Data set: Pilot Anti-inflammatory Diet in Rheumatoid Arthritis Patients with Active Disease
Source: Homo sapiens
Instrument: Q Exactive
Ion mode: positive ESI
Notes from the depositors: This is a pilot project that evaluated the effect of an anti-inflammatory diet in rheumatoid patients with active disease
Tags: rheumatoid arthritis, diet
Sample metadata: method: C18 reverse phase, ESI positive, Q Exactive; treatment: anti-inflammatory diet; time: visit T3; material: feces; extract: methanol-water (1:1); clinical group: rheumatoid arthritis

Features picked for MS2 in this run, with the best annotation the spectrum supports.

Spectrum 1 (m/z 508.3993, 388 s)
60.0452:2[C2H6NO+] 67.0550:2[C5H7+] 83.0497:14[C5H7O+] 91.0545:2[C7H7+] 93.0702:5[C7H9+] 95.0860:17[C7H11+] 102.0554:2[C4H8NO2+] 109.1015:3[C8H13+] 119.0857:7[C9H11+] 137.0962:4[C9H13O+] 154.1226:7[C9H16NO+] 166.1226:7[C10H16NO+] 196.1332:34[C11H18NO2+] 212.2372:8[C14H30N+] 236.2373:4[C16H30N+] 238.1437:4[C13H20NO3+] 252.2683:13[C17H34N+] 254.2477:9[C16H32NO+] 256.1542:9[C13H22NO4+] 296.2581:9[C18H34NO2+] 312.2886:3 348.3264:6[C23H42NO+] 354.3001:20[C21H40NO3+] 366.3366:13[C23H44NO2+] 406.3675:14[C26H48NO2+] 448.3797:2[C28H50NO3+] 508.4001:100[C30H54NO5+ precursor]
Annotation?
Best ion formula, uncertain: C30H54NO5+. (p = 0.82)

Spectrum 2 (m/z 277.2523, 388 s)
55.0550:15[C4H7+] 57.0707:16[C4H9+] 67.0549:30[C5H7+] 69.0341:4[C4H5O+] 69.0706:24[C5H9+] 71.0862:11[C5H11+] 79.0549:20[C6H7+] 81.0341:90[C5H5O+] 81.0704:36[C6H9+] 83.0496:10[C5H7O+] 83.0861:19[C6H11+] 85.1018:6[C6H13+] 91.0547:26[C7H7+] 93.0703:24[C7H9+] 95.0495:14[C6H7O+] 95.0859:41[C7H11+] 97.0654:5[C6H9O+] 97.1016:11[C7H13+] 105.0701:17[C8H9+] 107.0858:17[C8H11+] 109.0648:6[C7H9O+] 109.1013:16[C8H13+] 111.1172:4[C8H15+] 119.0857:28[C9H11+] 121.1013:20[C9H13+] 123.0805:17[C8H11O+] 123.1169:7[C9H15+] 133.1012:27[C10H13+] 135.1168:10[C10H15+] 137.0961:19[C9H13O+] 137.1324:4[C10H17+] 147.1168:14[C11H15+] 161.1324:10[C12H17+] 175.1480:4[C13H19+] 259.2419:13[C19H31+] 277.2524:100[C19H33O+ precursor]
Annotation?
The ion is C19H33O+. (p = 0.99)

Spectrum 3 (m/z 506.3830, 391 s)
154.1226:100[C9H16NO+] 166.1226:22[C10H16NO+] 275.2369:5[C19H31O+] 346.3102:63[C23H40NO+]
Which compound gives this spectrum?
Best ion formula, uncertain: C30H52NO5+. (p = 0.83)
